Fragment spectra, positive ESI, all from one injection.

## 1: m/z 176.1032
M, 5-25%	115.087 [C5H11N2O+ (CH3NO2 lost)] / 130.098 [C5H12N3O+ (CH2O2 lost)] / 84.045 / 158.093 / 114.055 [C5H8NO2+ (CH6N2O lost)] / 157.061 / 149.012 / 130.050 / 72.082 / 140.107 / 111.056 / 129.066 / 101.060
S, 25-60%	113.071 [C5H9N2O+ (CH5NO2 lost)] / 116.071 [C5H10NO2+ (CH4N2O lost)] / 60.056
Vs, 60-100%	70.066 [C4H8N+ (C2H6N2O3 lost)] / 159.077 [C6H11N2O3+ (NH3 lost)]
Result: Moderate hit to Citrulline, NC(=O)NCCCC(N)C(=O)O; C6H13N3O3 as [M+H]+. The formula is firmer than the structure. (Organic acids and derivatives / Carboxylic acids and derivatives). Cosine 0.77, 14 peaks. It comes off at 0.3 min.

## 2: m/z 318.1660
M, 5-25%	129.103 [C6H13N2O+ (C7H11NO5 lost)] / 84.081 [C5H10N+] / 148.060 [C5H10NO4+ (C8H14N2O2 lost)] / 70.066 [C4H8N+] / 157.133 [C8H17N2O+ (C5H7NO5 lost)] / 205.082 [C7H13N2O5+ (C6H11NO lost)] / 185.165 [C10H21N2O+ (C3H3NO5 lost)] / 171.113 [C8H15N2O2+ (C5H9NO4 lost)] / 130.050 [C5H8NO3+ (C8H16N2O3 lost)] / 171.149 [C9H19N2O+ (C4H5NO5 lost)] / 84.045 [C4H6NO+] / 201.124 [C9H17N2O3+ (C4H7NO3 lost)] / 187.072 [C7H11N2O4+ (C6H13NO2 lost)] / 102.056 [C4H8NO2+] / 229.119 [C10H17N2O4+ (C3H7NO2 lost)]
S, 25-60%	143.118 [C7H15N2O+ (C6H9NO5 lost)] / 72.082 [C4H10N+]
Vs, 60-100%	86.097 [C5H12N+]
Result: Likely formula C13H23N3O6 ([M+H]+, ion C13H24N3O6+). Likely class: Polypeptides. (p = 0.97). It comes off at 0.5 min.

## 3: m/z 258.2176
W, 0-5%	86.097 [C5H12N+ (C8H16N2O2 lost)] / 115.087 [C5H11N2O+ (C8H17NO lost)] / 241.166 / 240.207 [C13H26N3O+ (H2O lost)] / 84.045 / 171.150 / 72.045
M, 5-25%	70.066 [C4H8N+ (C9H20N2O2 lost)] / 84.081 [C5H10N+ (C8H18N2O2 lost)] / 142.123 [C8H16NO+ (C5H12N2O lost)] / 112.087 [C5H10N3+ (C8H18O2 lost)] / 129.103 [C6H13N2O+ (C7H15NO lost)] / 72.082 [C4H10N+ (C9H18N2O2 lost)] / 241.191 [C13H25N2O2+ (NH3 lost)]
S, 25-60%	100.076 [C5H10NO+ (C8H18N2O lost)] / 114.092 [C6H12NO+ (C7H16N2O lost)]
Vs, 60-100%	258.218 [C13H28N3O2+ precursor] / 128.107 [C7H14NO+ (C6H14N2O lost)]
Result: Likely formula C13H27N3O2 ([M+H]+, ion C13H28N3O2+). (p = 0.85). It comes off at 0.5 min.
Structure candidates for C13H27N3O2 [M+H]+, most likely first: CCCC(=O)NCCCCNCCCNC(C)=O (in silico): 12% | CCCC(=O)NCCCNCCCCNC(C)=O (in silico): 7% | other: 81%

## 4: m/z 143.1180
W, 0-5%	103.055 / 98.061 [C5H8NO+ (C2H7N lost)] / 120.024 / 57.071 [C4H9+ (C3H6N2O lost)] / 87.100 / 114.092 / 84.045 / 102.971 / 99.045
M, 5-25%	75.056 [C2H7N2O+ (C5H8 lost)] / 69.071 [C5H9+ (C2H6N2O lost)] / 85.065 [C5H9O+ (C2H6N2 lost)] / 84.960 / 143.116 / 72.082 [C4H10N+ (C3H5NO lost)]
Vs, 60-100%	86.097 [C5H12N+ (C2H3NO lost)]
Result: Ion formula C7H15N2O+; adduct and structure open. Likely class: Carboxylic acids and derivatives. (p = 1.00). It comes off at 0.5 min.

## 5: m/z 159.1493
W, 0-5%	90.948 / 132.081 / 114.092
M, 5-25%	70.066 [C4H8N+ (C4H11NO lost)] / 113.964 / 128.951 / 55.935 / 131.975 / 113.071 / 146.961 / 135.945 / 113.108 [C6H13N2+ (C2H6O lost)] / 72.082 [C4H10N+ (C4H9NO lost)] / 143.126 / 101.060 / 132.056 / 85.065 [C5H9O+ (C3H10N2 lost)]
Vs, 60-100%	142.123 [C8H16NO+ (NH3 lost)]
Result: Likely formula C8H18N2O ([M+H]+, ion C8H19N2O+). (p = 0.93). It comes off at 0.6 min.
Structure candidates for C8H18N2O [M+H]+, most likely first: N-(3-aminopropyl)pentanamide, CCCCC(=O)NCCCN (in silico): 5% | putrescine-C4:0, CCCC(=O)NCCCCN: 5% | 5-amino-N-propylpentanamide, CCCNC(=O)CCCCN: 3% | other: 87%

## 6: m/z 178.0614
W, 0-5%	137.059 / 147.044 / 98.985 / 115.840
M, 5-25%	150.066 [C7H8N3O+ (CO lost)] / 58.066 / 91.055 [C7H7+ (CHN3O2 lost)] / 107.061 [C6H7N2+ (C2HNO2 lost)]
S, 25-60%	93.045 [C5H5N2+ (C3H3NO2 lost)] / 134.072 [C7H8N3+ (CO2 lost)] / 119.050 / 108.056 [C5H6N3+ (C3H2O2 lost)]
Vs, 60-100%	178.061 [C8H8N3O2+ precursor] / 160.051 [C8H6N3O+ (H2O lost)]
Result: Ion formula C8H8N3O2+; adduct and structure open. (p = 0.99). It comes off at 0.6 min.

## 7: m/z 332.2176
W, 0-5%	201.124 [C9H17N2O3+ (C6H13NO2 lost)] / 184.030 / 312.047 / 102.056
M, 5-25%	84.081 [C5H10N+] / 215.140 [C10H19N2O3+ (C5H11NO2 lost)] / 129.103 [C6H13N2O+] / 213.160 [C11H21N2O2+ (C4H9NO3 lost)] / 201.088 [C8H13N2O4+ (C7H17NO lost)] / 243.134 [C11H19N2O4+ (C4H11NO lost)] / 84.045 [C4H6NO+] / 60.045 [C2H6NO+]
S, 25-60%	185.165 [C10H21N2O+ (C5H9NO4 lost)] / 72.081 [C4H10N+]
Vs, 60-100%	86.097 [C5H12N+]
Result: Likely formula C15H29N3O5 ([M+H]+, ion C15H30N3O5+). (p = 0.96). It comes off at 0.6 min.
Structure candidates for C15H29N3O5 [M+H]+, most likely first: Leu-Val-Thr, CC(C)CC(N)C(=O)NC(C(=O)NC(C(=O)O)C(C)O)C(C)C: 9% | Ile-Val-Thr, CCC(C)C(N)C(=O)NC(C(=O)NC(C(=O)O)C(C)O)C(C)C: 3% | other: 88%

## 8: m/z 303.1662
M, 5-25%	72.082 [C4H10N+] / 223.108 [C11H15N2O3+ (CH8N2O2 lost)] / 189.124 [C8H17N2O3+ (C4H6N2O2 lost)] / 84.082 [C5H10N+] / 127.050 [C5H7N2O2+ (C7H16N2O3 lost)] / 185.165 [C10H21N2O+ (C2H2N2O4 lost)] / 129.102 [C6H13N2O+ (C6H10N2O4 lost)] / 132.102 [C6H14NO2+ (C6H9N3O3 lost)] / 143.118 [C7H15N2O+ (C5H8N2O4 lost)] / 269.114 / 115.051 [C4H7N2O2+ (C8H16N2O3 lost)] / 87.056 [C3H7N2O+] / 70.066 [C4H8N+] / 175.120 [C6H15N4O2+ (C6H8O3 lost)] / 144.077 [C5H10N3O2+ (C7H13NO3 lost)] / 262.926 / 50.042
Vs, 60-100%	86.097 [C5H12N+]
Result: Likely formula C12H22N4O5 ([M+H]+, ion C12H23N4O5+). (p = 0.97). It comes off at 0.7 min.

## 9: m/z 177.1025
W, 0-5%	128.952 / 146.962 / 148.047 / 58.009 / 54.062
M, 5-25%	160.051 / 119.050 [C8H7O+ (C2H6N2 lost)] / 121.084 / 58.066 [C3H8N+ (C7H5NO lost)]
Vs, 60-100%	120.081 [C8H10N+ (C2H3NO lost)]
Result: Ion formula C10H13N2O+; adduct and structure open. May be an in-source fragment. (p = 1.00). It comes off at 0.8 min.

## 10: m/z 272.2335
W, 0-5%	143.127 / 86.097 [C5H12N+ (C9H18N2O2 lost)] / 179.912 / 94.956
M, 5-25%	156.139 [C9H18NO+ (C5H12N2O lost)] / 72.081 [C4H10N+] / 255.208 [C14H27N2O2+ (NH3 lost)]
S, 25-60%	100.076 [C5H10NO+ (C9H20N2O lost)]
Vs, 60-100%	272.234 [C14H30N3O2+ precursor] / 142.123 [C8H16NO+ (C6H14N2O lost)]
Result: Likely formula C14H29N3O2 ([M+H]+, ion C14H30N3O2+). (p = 0.80). It comes off at 1.3 min.
Structure candidates for C14H29N3O2 [M+H]+, most likely first: CCCCC(=O)NCCCCNCCCNC(C)=O (in silico): 16% | CCCCC(=O)NCCCNCCCCNC(C)=O (in silico): 5% | other: 79%

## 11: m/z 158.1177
W, 0-5%	140.107 [C8H14NO+ (H2O lost)] / 135.945 / 153.957 / 72.081 [C4H10N+ (C4H6O2 lost)] / 70.066 [C4H8N+ (C4H8O2 lost)] / 112.113 [C7H14N+ (CH2O2 lost)] / 125.961
M, 5-25%	125.003 / 69.071 [C5H9+ (C3H7NO2 lost)] / 97.102 [C7H13+ (CH3NO2 lost)] / 55.055 [C4H7+ (C4H9NO2 lost)] / 146.961 / 97.008 / 55.935 / 106.993 / 128.951
S, 25-60%	97.065 [C6H9O+ (C2H7NO lost)]
Vs, 60-100%	158.118 [C8H16NO2+ precursor]
Result: Ion formula C8H16NO2+; adduct and structure open. (p = 1.00). It comes off at 1.9 min.

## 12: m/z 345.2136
W, 0-5%	189.075 [C8H13O5+ (C7H16N4 lost)] / 87.056 [C3H7N2O+] / 217.776 / 195.212 / 187.128 / 93.023 / 200.139 [C9H18N3O2+ (C6H11NO3 lost)] / 243.938 / 70.066
M, 5-25%	141.102 [C7H13N2O+] / 214.119 [C9H16N3O3+ (C6H13NO2 lost)] / 169.097 [C8H13N2O2+ (C7H16N2O3 lost)] / 86.097 [C5H12N+] / 127.087 [C6H11N2O+] / 132.102 [C6H14NO2+] / 129.102 [C6H13N2O+]
S, 25-60%	72.082 [C4H10N+]
Vs, 60-100%	186.124 [C8H16N3O2+ (C7H13NO3 lost)]
Result: Likely formula C15H28N4O5 ([M+H]+, ion C15H29N4O5+). (p = 0.96). It comes off at 2.0 min.
Structure candidates for C15H28N4O5 [M+H]+, most likely first: Asn-Val-Ile, CCC(C)C(NC(=O)C(NC(=O)C(N)CC(N)=O)C(C)C)C(=O)O: 11% | Asn-Val-Leu, CC(C)CC(NC(=O)C(NC(=O)C(N)CC(N)=O)C(C)C)C(=O)O: 5% | other: 84%

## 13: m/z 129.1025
W, 0-5%	111.968
M, 5-25%	129.103 [C6H13N2O+ precursor] / 88.953 / 120.024 / 70.943 / 123.966 / 112.113 / 55.055 [C4H7+ (C2H6N2O lost)] / 70.066 [C4H8N+ (C2H5NO lost)]
S, 25-60%	84.081 [C5H10N+ (CH3NO lost)] / 84.045 [C4H6NO+ (C2H7N lost)] / 97.008
Vs, 60-100%	72.082 [C4H10N+ (C2H3NO lost)]
Result: Ion formula C6H13N2O+; adduct and structure open. (p = 0.99). It comes off at 2.1 min.

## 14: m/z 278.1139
M, 5-25%	70.066 [C4H8N+] / 260.104 [C13H14N3O3+ (H2O lost)] / 278.114 [C13H16N3O4+ precursor] / 198.103 [C12H12N3+ (CH4O4 lost)] / 84.082 [C5H10N+ (C8H6N2O4 lost)] / 194.245 / 136.076 [C8H10NO+ (C5H6N2O3 lost)] / 243.096 / 72.082 [C4H10N+]
S, 25-60%	242.093 [C13H12N3O2+ (2 H2O lost)]
Vs, 60-100%	216.113 [C12H14N3O+ (CH2O3 lost)]
Result: Likely formula C13H15N3O4 ([M+H]+, ion C13H16N3O4+). (p = 0.70). It comes off at 2.2 min.

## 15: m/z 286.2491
W, 0-5%	269.223 [C15H29N2O2+ (NH3 lost)] / 70.066 / 84.081 / 99.081 / 187.180
M, 5-25%	170.154 [C10H20NO+ (C5H12N2O lost)] / 86.097 [C5H12N+] / 72.082 [C4H10N+] / 156.138 [C9H18NO+ (C6H14N2O lost)]
Vs, 60-100%	100.076 [C5H10NO+ (C10H22N2O lost)] / 286.249 [C15H32N3O2+ precursor]
Result: Likely formula C15H31N3O2 ([M+H]+, ion C15H32N3O2+). (p = 0.93). It comes off at 2.4 min.
Structure candidates for C15H31N3O2 [M+H]+, most likely first: CCCCCC(=O)NCCCCNCCCNC(C)=O (in silico): 13% | CC(=O)NCCCNCCCCNC(=O)C(C)C(C)C (in silico): 10% | other: 77%

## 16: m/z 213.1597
W, 0-5%	151.045 / 193.105 / 106.849
M, 5-25%	185.166 [C10H21N2O+ (CO lost)] / 70.066 [C4H8N+ (C7H13NO2 lost)] / 55.055 [C4H7+ (C7H14N2O2 lost)] / 196.134 [C11H18NO2+ (NH3 lost)] / 196.170 / 56.966
S, 25-60%	83.086 [C6H11+ (C5H10N2O2 lost)]
Vs, 60-100%	86.097 [C5H12N+ (C6H9NO2 lost)] / 72.082 [C4H10N+ (C7H11NO2 lost)] / 126.092 [C7H12NO+ (C4H9NO lost)]
Result: Ion formula C11H21N2O2+; adduct and structure open. (p = 1.00). It comes off at 2.8 min.

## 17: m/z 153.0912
M, 5-25%	125.097 [C8H13O+ (CO lost)] / 67.055 [C5H7+ (C4H6O2 lost)] / 111.969 / 111.044 [C6H7O2+ (C3H6 lost)] / 83.050 [C5H7O+ (C4H6O lost)] / 68.998 [C3HO2+ (C6H12 lost)] / 93.070 [C7H9+ (C2H4O2 lost)] / 111.081 [C7H11O+ (C2H2O lost)] / 70.943 / 55.055 [C4H7+ (C5H6O2 lost)] / 81.071 [C6H9+ (C3H4O2 lost)] / 97.101 [C7H13+ (C2O2 lost)] / 129.979
S, 25-60%	135.081 [C9H11O+ (H2O lost)] / 107.086 [C8H11+ (CH2O2 lost)] / 97.029 [C5H5O2+ (C4H8 lost)] / 79.055 [C6H7+ (C3H6O2 lost)]
Vs, 60-100%	153.091 [C9H13O2+ precursor]
Result: Ion formula C9H13O2+; adduct and structure open. (p = 1.00). It comes off at 2.8 min.

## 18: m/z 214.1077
W, 0-5%	93.071 [C7H9+ (C3H7NO4 lost)] / 109.043 / 161.078 / 112.076 [C6H10NO+ (C4H6O3 lost)] / 99.045 [C5H7O2+ (C5H9NO2 lost)] / 69.071 [C5H9+ (C5H7NO4 lost)]
M, 5-25%	196.096 [C10H14NO3+ (H2O lost)] / 87.068 / 86.097 [C5H12N+ (C5H4O4 lost)] / 70.066 [C4H8N+ (C6H8O4 lost)] / 72.082 [C4H10N+ (C6H6O4 lost)] / 56.966 / 169.102 / 83.086 [C6H11+ (C4H5NO4 lost)]
S, 25-60%	214.108 [C10H16NO4+ precursor] / 88.077 [C4H10NO+ (C6H6O3 lost)]
Vs, 60-100%	86.061 [C4H8NO+ (C6H8O3 lost)]
Result: Ion formula C10H16NO4+; adduct and structure open. (p = 0.93). It comes off at 3.0 min.

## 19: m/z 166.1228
W, 0-5%	120.981 / 105.071 [C8H9+ (C2H7NO lost)]
M, 5-25%	138.128 [C9H16N+ (CO lost)] / 93.070 [C7H9+ (C3H7NO lost)] / 102.971 / 107.086 [C8H11+ (C2H5NO lost)] / 79.055 [C6H7+ (C4H9NO lost)] / 107.073 / 121.102 [C9H13+ (CH3NO lost)] / 56.966 / 98.060 [C5H8NO+ (C5H8 lost)] / 119.086 [C9H11+ (CH5NO lost)] / 124.076 [C7H10NO+ (C3H6 lost)] / 149.096 [C10H13O+ (NH3 lost)]
S, 25-60%	84.960 / 166.123 [C10H16NO+ precursor] / 106.066 [C7H8N+ (C3H8O lost)]
Vs, 60-100%	120.081 [C8H10N+ (C2H6O lost)]
Result: Ion formula C10H16NO+; adduct and structure open. (p = 1.00). It comes off at 3.0 min.

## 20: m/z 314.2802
W, 0-5%	143.126 / 85.065 / 128.107 / 297.254 / 72.082 / 251.179 / 175.112 / 297.222
M, 5-25%	156.139 [C9H18NO+ (C8H18N2O lost)]
Vs, 60-100%	142.123 [C8H16NO+ (C9H20N2O lost)] / 314.280 [C17H36N3O2+ precursor]
Result: Likely formula C17H35N3O2 ([M+H]+, ion C17H36N3O2+). (p = 0.91). It comes off at 3.0 min.

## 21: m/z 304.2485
M, 5-25%	109.102 [C8H13+ (C8H21NO4 lost)] / 250.217 [C16H28NO+ (3 H2O lost)] / 223.084 / 251.201 [C16H27O2+ (2 H2O + NH3 lost)] / 70.066 [C4H8N+] / 67.055 [C5H7+] / 233.191 [C16H25O+ (H9NO3 lost)] / 269.230 / 135.117 [C10H15+ (C6H19NO4 lost)] / 93.070 [C7H9+] / 123.117 [C9H15+ (C7H19NO4 lost)] / 124.076 [C7H10NO+ (C9H24O3 lost)]
S, 25-60%	95.086 [C7H11+] / 81.071 [C6H9+]
Vs, 60-100%	268.227 [C16H30NO2+ (2 H2O lost)] / 304.248 [C16H34NO4+ precursor] / 286.238 [C16H32NO3+ (H2O lost)] / 180.102
Result: Likely formula C16H33NO4 ([M+H]+, ion C16H34NO4+). (p = 0.95). It comes off at 3.1 min.

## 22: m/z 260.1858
W, 0-5%	243.103 / 84.081 [C5H10N+ (C8H16O4 lost)] / 95.086 [C7H11+ (C6H15NO4 lost)] / 252.132 / 170.846
M, 5-25%	260.186 [C13H26NO4+ precursor] / 162.092 [C10H12NO+ (C3H14O3 lost)] / 200.115 / 136.112 [C9H14N+ (C4H12O4 lost)] / 197.173 / 199.112 / 81.071 [C6H9+ (C7H17NO4 lost)] / 245.114 / 215.184
S, 25-60%	187.108 / 186.104
Vs, 60-100%	196.170 [C12H22NO+ (CH2O2 + H2O lost)] / 214.180 [C12H24NO2+ (CH2O2 lost)]
Result: Ion formula C13H26NO4+; adduct and structure open. Likely class: Carboxylic acids and derivatives. (p = 1.00). It comes off at 3.2 min.

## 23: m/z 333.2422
M, 5-25%	159.117 [C12H15+ (C9H18O3 lost)] / 315.231 [C21H31O2+ (H2O lost)] / 297.221 [C21H29O+ (2 H2O lost)] / 315.195 / 95.086 [C7H11+] / 105.070 [C8H9+] / 297.185 / 93.070 [C7H9+] / 131.086 [C10H11+] / 81.071 [C6H9+] / 171.117 [C13H15+ (C8H18O3 lost)] / 107.086 [C8H11+] / 279.210 [C21H27+ (3 H2O lost)] / 121.101 [C9H13+] / 67.055 [C5H7+] / 149.132 / 119.086 [C9H11+]
Vs, 60-100%	333.243 [C21H33O3+ precursor]
Result: Level 3: C21H32O3 | [M+H]+ | Alfaxalone or isomer | CC(=O)C1CCC2C3CCC4CC(O)CCC4(C)C3C(=O)CC12C. Compound class: Steroids and steroid derivatives. It comes off at 3.3 min.

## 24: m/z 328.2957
W, 0-5%	311.167 / 157.142 / 143.126 / 311.268 / 133.102 / 292.192 / 255.178 / 105.891 / 107.086 / 121.065 / 90.091
M, 5-25%	311.201 / 85.065 [C5H9O+] / 170.154 [C10H20NO+ (C8H18N2O lost)]
S, 25-60%	156.138 [C9H18NO+ (C9H20N2O lost)]
Vs, 60-100%	328.296 [C18H38N3O2+ precursor] / 142.123 [C8H16NO+ (C10H22N2O lost)]
Result: Ion formula C18H38N3O2+; adduct and structure open. (p = 0.98). It comes off at 3.4 min.

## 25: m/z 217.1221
M, 5-25%	189.128 [C13H17O+ (CO lost)] / 129.070 [C10H9+ (C4H8O2 lost)] / 199.113 [C14H15O+ (H2O lost)] / 105.071 [C8H9+ (C6H8O2 lost)] / 161.132 [C12H17+ (C2O2 lost)] / 143.086 [C11H11+ (C3H6O2 lost)] / 175.112 [C12H15O+ (C2H2O lost)] / 119.086 [C9H11+ (C5H6O2 lost)] / 56.966 / 199.147 / 131.086 [C10H11+ (C4H6O2 lost)] / 147.117 [C11H15+ (C3H2O2 lost)] / 159.117 [C12H15+ (C2H2O2 lost)] / 97.065 [C6H9O+ (C8H8O lost)]
S, 25-60%	133.065 [C9H9O+ (C5H8O lost)] / 171.117 [C13H15+ (CH2O2 lost)] / 157.102 [C12H13+ (C2H4O2 lost)]
Vs, 60-100%	217.123 [C14H17O2+ precursor]
Result: Ion formula C14H17O2+; adduct and structure open. (p = 1.00). It comes off at 3.6 min.

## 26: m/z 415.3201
M, 5-25%	107.086 [C8H11+] / 145.101 [C11H13+] / 147.117 [C11H15+] / 271.205 / 93.070 [C7H9+] / 95.086 [C7H11+] / 133.101 [C10H13+] / 173.132 [C13H17+] / 171.117 [C13H15+] / 69.071 [C5H9+] / 157.101 [C12H13+] / 105.070 [C8H9+]
S, 25-60%	109.102 [C8H13+] / 397.312 [C27H41O2+ (H2O lost)] / 159.117 [C12H15+] / 81.070 [C6H9+] / 379.301 [C27H39O+ (2 H2O lost)]
Vs, 60-100%	415.322 [C27H43O3+ precursor]
Result: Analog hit: Ecdysone | CC(C(O)CCC(C)(C)O)C1CCC2(O)C3=CC(=O)C4CC(O)C(O)CC4(C)C3CCC12C | [M+H-H2O]+ | delta -31.9898 | -O2. That gives C27H43O3+. Treat the relationship as a lead only. It comes off at 3.6 min.

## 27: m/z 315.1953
M, 5-25%	269.190 [C19H25O+ (CH2O2 lost)] / 145.101 [C11H13+ (C9H14O3 lost)] / 157.101 [C12H13+ (C8H14O3 lost)] / 131.086 [C10H11+ (C10H16O3 lost)] / 107.086 [C8H11+] / 93.070 [C7H9+] / 119.086 [C9H11+ (C11H16O3 lost)] / 95.086 [C7H11+] / 133.101 [C10H13+ (C10H14O3 lost)] / 159.117 [C12H15+ (C8H12O3 lost)] / 171.117 [C13H15+ (C7H12O3 lost)] / 147.117 [C11H15+ (C9H12O3 lost)] / 297.221 / 271.168
S, 25-60%	297.185 [C20H25O2+ (H2O lost)] / 105.070 [C8H9+] / 251.179 [C19H23+ (CH2O2 + H2O lost)]
Vs, 60-100%	315.195 [C20H27O3+ precursor]
Result: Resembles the [M+H-H2O]+ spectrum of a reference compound (CC1(C(=O)O)CCCC2(C)C1CCC13CC(CCC21)C1(CO)OC31, m/z 317.2111); the precursor differs by -H2. Ion formula C20H27O3+. The scaffold is a hypothesis. It comes off at 3.8 min.

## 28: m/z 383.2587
M, 5-25%	105.070 [C8H9+] / 133.102 [C10H13+] / 107.086 [C8H11+] / 109.102 [C8H13+] / 183.117 [C14H15+] / 173.096 [C12H13O+] / 143.086 [C11H11+]
S, 25-60%	349.217 [C24H29O2+ (CH6O lost)] / 145.101 [C11H13+] / 339.232 [C23H31O2+ (C2H4O lost)] / 93.071 [C7H9+] / 159.117 [C12H15+] / 119.086 [C9H11+] / 95.086 [C7H11+] / 191.107 [C12H15O2+ (C13H20O lost)] / 81.071 [C6H9+] / 157.101 [C12H13+]
Vs, 60-100%	367.227 [C24H31O3+ (CH4 lost)]
Result: Ion formula probably C25H35O3+. (p = 0.90). It comes off at 4.0 min.

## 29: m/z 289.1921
W, 0-5%	81.070 [C6H9+] / 95.086 [C7H11+ (C10H14N2O2 lost)] / 105.070 [C8H9+ (C9H16N2O2 lost)] / 55.055 [C4H7+] / 271.171 / 253.196 / 147.117 / 121.102 / 108.081 / 145.102
M, 5-25%	164.107 [C10H14NO+ (C7H11NO lost)] / 271.205 / 126.092 [C7H12NO+ (C10H13NO lost)] / 97.066 [C6H9O+ (C11H16N2O lost)] / 83.086 [C6H11+] / 248.183
Vs, 60-100%	247.181 [C15H23N2O+ (C2H2O lost)] / 122.097 [C8H12N+ (C9H13NO2 lost)]
Result: Ion formula C17H25N2O2+; adduct and structure open. (p = 0.97). It comes off at 4.1 min.

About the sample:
Source: Rattus norvegicus
Mass spectrometer: Q Exactive
Study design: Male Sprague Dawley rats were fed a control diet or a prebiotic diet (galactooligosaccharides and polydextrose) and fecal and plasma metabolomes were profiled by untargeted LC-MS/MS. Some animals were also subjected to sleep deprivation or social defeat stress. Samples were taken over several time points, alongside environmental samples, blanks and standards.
This injection: strain: Sprague Dawley; latitude and longitude as deposited: 42.06 N, 87.67 W; method: C18 reverse phase, positive mode, Q Exactive; time: time point 4; extract: methanol-water methanol-water (1:1); material: feces; sleep: ad libitum; treatment: prebiotic diet (GOS and polydextrose)
Project: ONR Primary - Stool and Plasma
MassIVE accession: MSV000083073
